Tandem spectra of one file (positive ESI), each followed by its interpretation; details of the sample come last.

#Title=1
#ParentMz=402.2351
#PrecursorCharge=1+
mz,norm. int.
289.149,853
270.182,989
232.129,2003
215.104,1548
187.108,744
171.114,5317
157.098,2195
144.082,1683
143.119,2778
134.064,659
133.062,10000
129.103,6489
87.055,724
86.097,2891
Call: Ion C17H32N5O6+, likely [M+H]+ of C17H31N5O6; structure open. Confidence 0.95. Observed at 2.2 min.
Assigned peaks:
- m/z 86.097 C5H12N+
- m/z 87.055 C3H7N2O+
- m/z 129.103 C6H13N2O+
- m/z 133.062 C4H9N2O3+
- m/z 143.119 C7H15N2O+
- m/z 144.082 C10H10N+
- m/z 157.098 C7H13N2O2+
- m/z 171.114 C8H15N2O2+
- m/z 187.108 C8H15N2O3+
- m/z 232.129 C9H18N3O4+
- m/z 270.182 C13H24N3O3+
- m/z 289.149 C11H21N4O5+

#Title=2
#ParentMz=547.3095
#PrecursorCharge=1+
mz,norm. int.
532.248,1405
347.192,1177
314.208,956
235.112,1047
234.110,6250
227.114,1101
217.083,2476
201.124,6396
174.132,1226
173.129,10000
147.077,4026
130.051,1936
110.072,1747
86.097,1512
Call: Ion C23H43N6O9+, likely [M+H]+ of C23H42N6O9; structure open. Confidence 0.96. Observed at 2.7 min.
Assigned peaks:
- m/z 86.097 C5H12N+
- m/z 110.072 C5H8N3+
- m/z 130.051 C5H8NO3+
- m/z 147.077 C5H11N2O3+
- m/z 173.129 C8H17N2O2+
- m/z 201.124 C9H17N2O3+
- m/z 234.110 C8H16N3O5+

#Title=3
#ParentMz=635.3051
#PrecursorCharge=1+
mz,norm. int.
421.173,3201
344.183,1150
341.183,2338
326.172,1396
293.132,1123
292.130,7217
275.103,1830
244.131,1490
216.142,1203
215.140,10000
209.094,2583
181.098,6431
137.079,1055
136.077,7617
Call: Ion C29H43N6O10+, likely [M+H]+ of C29H42N6O10; structure open. Confidence 0.97. Observed at 2.8 min.
Assigned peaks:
- m/z 136.077 C8H10NO+
- m/z 181.098 C9H13N2O2+
- m/z 209.094 C10H13N2O3+
- m/z 215.140 C10H19N2O3+
Possible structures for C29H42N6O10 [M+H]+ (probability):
- 0.23 CC(C)C(NC(=O)C1CCCN1C(=O)C(CCC(=O)O)NC(=O)C(CCC(N)=O)NC(=O)C(N)Cc1ccc(O)cc1)C(=O)O (in silico)
- 0.77 something else

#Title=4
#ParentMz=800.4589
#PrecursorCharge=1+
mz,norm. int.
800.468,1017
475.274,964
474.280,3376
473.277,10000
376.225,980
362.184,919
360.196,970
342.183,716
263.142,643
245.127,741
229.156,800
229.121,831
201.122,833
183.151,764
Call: Ion C40H62N7O10+, likely [M+H]+ of C40H61N7O10; structure open. Confidence 0.96. Observed at 4.2 min.
Assigned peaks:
- m/z 183.151 C10H19N2O+

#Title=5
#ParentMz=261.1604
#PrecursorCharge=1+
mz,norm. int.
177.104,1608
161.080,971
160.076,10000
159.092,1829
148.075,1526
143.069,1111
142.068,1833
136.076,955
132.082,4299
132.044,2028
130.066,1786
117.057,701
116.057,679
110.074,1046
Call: Ion C15H21N2O2+, likely [M+H]+ of C15H20N2O2; structure open. Confidence 0.96. Observed at 4.3 min.
Assigned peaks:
- m/z 130.066 C9H8N+
- m/z 132.044 C8H6NO+
- m/z 132.082 C9H10N+
- m/z 136.076 C8H10NO+
- m/z 148.075 C9H10NO+
- m/z 159.092 C10H11N2+
- m/z 160.076 C10H10NO+
- m/z 177.104 C10H13N2O+ (loss of C5H8O)
Possible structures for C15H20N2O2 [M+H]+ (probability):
- 0.07 CC(C)CC(=O)NCCc1c[nH]c2ccc(O)cc12 (in silico)
- 0.05 CCC(C)C(=O)NCCc1c[nH]c2ccc(O)cc12 (in silico)
- 0.03 C5:0 Serotonin, CCCCC(=O)NCCc1c[nH]c2ccc(O)cc12 (in silico)
- 0.85 something else

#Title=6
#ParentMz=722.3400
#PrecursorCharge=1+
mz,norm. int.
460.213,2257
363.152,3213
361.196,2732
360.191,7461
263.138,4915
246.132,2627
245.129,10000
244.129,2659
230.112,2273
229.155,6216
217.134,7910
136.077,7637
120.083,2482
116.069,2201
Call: Ion C37H48N5O10+, likely [M+H]+ of C37H47N5O10; structure open. Confidence 0.91. Observed at 4.3 min.
Assigned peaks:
- m/z 136.077 C8H10NO+
- m/z 217.134 C13H17N2O+
- m/z 229.155 C11H21N2O3+
- m/z 244.129 C10H18N3O4+
- m/z 245.129 C14H17N2O2+

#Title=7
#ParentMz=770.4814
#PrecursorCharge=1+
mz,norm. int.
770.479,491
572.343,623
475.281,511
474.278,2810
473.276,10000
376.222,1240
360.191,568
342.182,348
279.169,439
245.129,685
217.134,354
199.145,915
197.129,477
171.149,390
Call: Ion C40H64N7O8+, likely [M+H]+ of C40H63N7O8; structure open. Class: Polypeptides. Confidence 0.96. Observed at 4.3 min.
Assigned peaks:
- m/z 197.129 C10H17N2O2+
- m/z 199.145 C10H19N2O2+
- m/z 245.129 C14H17N2O2+
- m/z 770.479 C40H64N7O8+ precursor
Possible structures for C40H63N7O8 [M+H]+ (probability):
- 0.15 CC(C)CC(NC(=O)C(Cc1ccccc1)NC(=O)C1CCCN1C(=O)C1CCCN1C(=O)C(NC(=O)C(NC(=O)C(N)C(C)C)C(C)C)C(C)C)C(=O)O (in silico)
- 0.85 something else

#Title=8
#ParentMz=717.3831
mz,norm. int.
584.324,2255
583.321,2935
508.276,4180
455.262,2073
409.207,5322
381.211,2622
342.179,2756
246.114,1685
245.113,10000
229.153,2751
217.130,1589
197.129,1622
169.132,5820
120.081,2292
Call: Unassigned. Observed at 4.5 min.

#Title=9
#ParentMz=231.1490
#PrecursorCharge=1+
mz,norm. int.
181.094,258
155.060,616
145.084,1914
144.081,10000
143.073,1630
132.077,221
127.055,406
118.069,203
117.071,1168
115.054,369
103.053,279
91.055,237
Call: Composition C14H19N2O+; not identified further. Confidence 1.00. Observed at 4.5 min.
Assigned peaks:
- m/z 117.071 C9H9+
- m/z 127.055 C10H7+
- m/z 144.081 C10H10N+ (loss of C4H9NO)

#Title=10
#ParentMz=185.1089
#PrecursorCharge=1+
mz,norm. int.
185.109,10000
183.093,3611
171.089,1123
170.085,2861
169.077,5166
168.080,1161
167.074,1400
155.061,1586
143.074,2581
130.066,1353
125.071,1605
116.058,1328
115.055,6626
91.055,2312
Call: Ion C12H13N2+, likely [M+H]+ of C12H12N2; structure open. Confidence 0.93. Observed at 4.6 min.
Assigned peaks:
- m/z 91.055 C7H7+ (loss of C5H6N2)
- m/z 115.055 C9H7+ (loss of C3H6N2)
- m/z 130.066 C9H8N+ (loss of C3H5N)
- m/z 155.061 C10H7N2+ (loss of C2H6)
- m/z 168.080 C12H10N+ (loss of NH3)
- m/z 169.077 C11H9N2+ (loss of CH4)
- m/z 185.109 C12H13N2+ precursor
Possible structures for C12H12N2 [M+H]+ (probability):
- 0.20 2-benzyl-5-methylpyrazine, Cc1cnc(Cc2ccccc2)cn1
- 0.16 2-benzyl-3-methylpyrazine, Cc1nccnc1Cc1ccccc1
- 0.03 2-benzyl-6-methylpyrazine, Cc1cncc(Cc2ccccc2)n1
- 0.61 something else

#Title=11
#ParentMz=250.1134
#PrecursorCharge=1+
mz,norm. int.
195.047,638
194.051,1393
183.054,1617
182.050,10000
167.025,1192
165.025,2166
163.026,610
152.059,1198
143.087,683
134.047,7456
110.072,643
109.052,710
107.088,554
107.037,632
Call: Ion C11H16N5S+, likely [M+H]+ of C11H15N5S; structure open. Confidence 0.94. Observed at 4.6 min.
Assigned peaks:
- m/z 109.052 C4H5N4+
- m/z 110.072 C5H8N3+
- m/z 134.047 C5H4N5+
- m/z 165.025 C6H5N4S+ (loss of C5H11N)
- m/z 182.050 C6H8N5S+ (loss of C5H8)
- m/z 194.051 C7H8N5S+ (loss of C4H8)
Possible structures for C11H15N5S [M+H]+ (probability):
- 0.34 N-(3-methylbut-2-enyl)-2-methylsulfanyl-7H-purin-6-amine, CSc1nc(NCC=C(C)C)c2[nH]cnc2n1
- 0.66 something else

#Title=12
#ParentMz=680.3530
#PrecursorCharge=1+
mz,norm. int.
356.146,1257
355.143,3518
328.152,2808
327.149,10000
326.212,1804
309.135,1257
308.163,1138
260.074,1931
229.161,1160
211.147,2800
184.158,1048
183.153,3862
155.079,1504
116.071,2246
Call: C39H44F2N7O2+ fits the precursor and fragments; [M+H]+ of C39H43F2N7O2. Structure not assigned. Observed at 4.8 min.
Assigned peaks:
- m/z 116.071 C5H10NO2+
- m/z 183.153 C12H20F+
- m/z 309.135 C17H17N4O2+
- m/z 355.143 C23H19N2O2+

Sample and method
Source given for the study: environmental samples
Acquired on: maXis
Preparation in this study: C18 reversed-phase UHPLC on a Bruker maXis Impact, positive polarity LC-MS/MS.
Material: bacterial isolate
Setting: cave
Title: Cave Bacteria Metabolic Profiling
Accession: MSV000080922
